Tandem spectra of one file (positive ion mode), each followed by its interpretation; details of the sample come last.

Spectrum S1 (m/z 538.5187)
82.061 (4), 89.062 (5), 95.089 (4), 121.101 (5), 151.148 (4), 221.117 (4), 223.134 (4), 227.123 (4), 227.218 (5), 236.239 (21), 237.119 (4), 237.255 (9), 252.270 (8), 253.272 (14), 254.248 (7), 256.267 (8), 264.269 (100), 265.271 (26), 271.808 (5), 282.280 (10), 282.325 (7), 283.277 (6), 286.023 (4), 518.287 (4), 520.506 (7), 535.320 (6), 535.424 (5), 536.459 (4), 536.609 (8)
Cer 18:1;O2/16:0, C34H67NO3, [M+H]+; ceramide by its class-specific fragments. Observed at 10.6 min.
Annotated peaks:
- 121.101 = C9H13+
- 151.148 = C11H19+
- 236.239 = C16H30N+
- 252.270 = C17H34N+
- 254.248 = C16H32NO+
- 264.269 = C18H34N+
- 282.280 = C18H36NO+
- 520.506 = C34H66NO2+ (H2O lost)

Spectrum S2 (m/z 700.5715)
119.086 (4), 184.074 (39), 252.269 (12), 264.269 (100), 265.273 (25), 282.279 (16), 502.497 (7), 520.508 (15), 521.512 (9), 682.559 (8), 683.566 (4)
Lipid: HexCer 18:1;O2/16:0 (C40H77NO8, [M+H]+). Double-bond positions are not determined. Observed at 9.8 min.
Annotated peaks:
- 119.086 = C9H11+
- 252.269 = C17H34N+
- 264.269 = C18H34N+
- 282.279 = C18H36NO+
- 502.497 = C34H64NO+ (C6H14O7 lost)
- 520.508 = C34H66NO2+ (C6H12O6 lost)
- 521.512 = C38H65+ (C2H13NO8 lost)
- 682.559 = C40H76NO7+ (H2O lost)

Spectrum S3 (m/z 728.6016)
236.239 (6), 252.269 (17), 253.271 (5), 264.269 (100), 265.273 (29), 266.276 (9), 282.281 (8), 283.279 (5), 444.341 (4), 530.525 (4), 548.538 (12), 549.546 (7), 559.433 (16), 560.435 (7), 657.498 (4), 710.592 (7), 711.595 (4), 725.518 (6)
Lipid: HexCer 18:1;O2/18:0 (C42H81NO8, [M+H]+). Double-bond positions are not determined. Observed at 10.3 min.
Annotated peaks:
- 236.239 = C16H30N+
- 252.269 = C17H34N+
- 264.269 = C18H34N+
- 282.281 = C18H36NO+
- 548.538 = C36H70NO2+ (C6H12O6 lost)
- 549.546 = C40H69+ (C2H13NO8 lost)
- 710.592 = C42H80NO7+ (H2O lost)

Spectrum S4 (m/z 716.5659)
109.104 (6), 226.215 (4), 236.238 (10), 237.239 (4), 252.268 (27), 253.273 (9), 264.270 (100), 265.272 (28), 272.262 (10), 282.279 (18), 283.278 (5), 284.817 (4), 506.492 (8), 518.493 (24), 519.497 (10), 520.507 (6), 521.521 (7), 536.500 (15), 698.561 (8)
Likely formula C40H77NO9 ([M+H]+, ion C40H78NO9+). Class: Sphingolipids. Confidence 0.97. Observed at 9.6 min.
Annotated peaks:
- 226.215 = C14H28NO+
- 236.238 = C16H30N+
- 252.268 = C17H34N+
- 264.270 = C18H34N+
- 272.262 = C16H34NO2+
- 282.279 = C18H36NO+
- 506.492 = C33H64NO2+
- 518.493 = C34H64NO2+ (C6H14O7 lost)
- 520.507 = C34H66NO2+ (C6H12O7 lost)
- 536.500 = C34H66NO3+ (C6H12O6 lost)
- 698.561 = C40H76NO8+ (H2O lost)

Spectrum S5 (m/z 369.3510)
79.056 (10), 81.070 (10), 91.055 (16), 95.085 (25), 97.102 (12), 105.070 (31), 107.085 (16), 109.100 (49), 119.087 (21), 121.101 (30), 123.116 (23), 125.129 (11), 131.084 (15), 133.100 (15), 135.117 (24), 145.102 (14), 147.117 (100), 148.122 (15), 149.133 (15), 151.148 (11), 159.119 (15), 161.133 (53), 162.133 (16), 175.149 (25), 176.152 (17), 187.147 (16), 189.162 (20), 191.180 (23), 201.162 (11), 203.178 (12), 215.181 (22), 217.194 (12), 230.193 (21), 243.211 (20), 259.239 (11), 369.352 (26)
The ion is C27H45+. Class: Steroids and steroid derivatives. Confidence 1.00. Observed at 10.3 min.
Annotated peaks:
- 79.056 = C6H7+
- 81.070 = C6H9+
- 91.055 = C7H7+
- 95.085 = C7H11+
- 97.102 = C7H13+
- 105.070 = C8H9+
- 107.085 = C8H11+
- 109.100 = C8H13+
- 119.087 = C9H11+
- 121.101 = C9H13+
- 123.116 = C9H15+
- 133.100 = C10H13+
- 135.117 = C10H15+
- 145.102 = C11H13+
- 147.117 = C11H15+
- 149.133 = C11H17+
- 151.148 = C11H19+
- 161.133 = C12H17+
- 175.149 = C13H19+ (C14H26 lost)
- 187.147 = C14H19+ (C13H26 lost)
- 189.162 = C14H21+ (C13H24 lost)
- 191.180 = C14H23+ (C13H22 lost)
- 201.162 = C15H21+ (C12H24 lost)
- 203.178 = C15H23+ (C12H22 lost)
- 215.181 = C16H23+ (C11H22 lost)
- 217.194 = C16H25+ (C11H20 lost)
- 243.211 = C18H27+ (C9H18 lost)
- 369.352 = precursor

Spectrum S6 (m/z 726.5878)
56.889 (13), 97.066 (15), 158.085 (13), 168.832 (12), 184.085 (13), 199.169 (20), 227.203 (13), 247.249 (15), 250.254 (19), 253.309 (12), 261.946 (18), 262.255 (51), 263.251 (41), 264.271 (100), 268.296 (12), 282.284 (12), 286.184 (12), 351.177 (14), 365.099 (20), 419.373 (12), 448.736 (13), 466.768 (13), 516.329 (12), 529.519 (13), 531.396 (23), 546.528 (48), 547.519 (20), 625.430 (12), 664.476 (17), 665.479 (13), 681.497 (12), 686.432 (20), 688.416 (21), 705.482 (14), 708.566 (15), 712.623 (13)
HexCer 36:2;O2, C42H79NO8, [M+H]+; hexosylceramide by its class-specific fragments. Only the total of carbons and double bonds is known. Observed at 9.9 min.
Annotated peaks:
- 97.066 = C6H9O+
- 199.169 = C12H23O2+
- 227.203 = C14H27O2+
- 250.254 = C17H32N+
- 262.255 = C18H32N+
- 264.271 = C18H34N+
- 419.373 = C24H51O5+
- 529.519 = C33H69O4+ (C9H11NO4 lost)
- 546.528 = C36H68NO2+ (C6H12O6 lost)

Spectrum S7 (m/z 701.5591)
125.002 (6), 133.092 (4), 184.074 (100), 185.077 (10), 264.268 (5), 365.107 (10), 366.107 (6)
Fragments are those of a sphingomyelin. Mass fits SM 34:2;O2, C39H77N2O6P, as [M+H]+. Only the total of carbons and double bonds is known. Observed at 9.7 min.
Annotated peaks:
- 184.074 = C5H15NO4P+
- 264.268 = C18H34N+

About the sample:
Sample origin: Homo sapiens
Mass spectrometer: maXis
Sample: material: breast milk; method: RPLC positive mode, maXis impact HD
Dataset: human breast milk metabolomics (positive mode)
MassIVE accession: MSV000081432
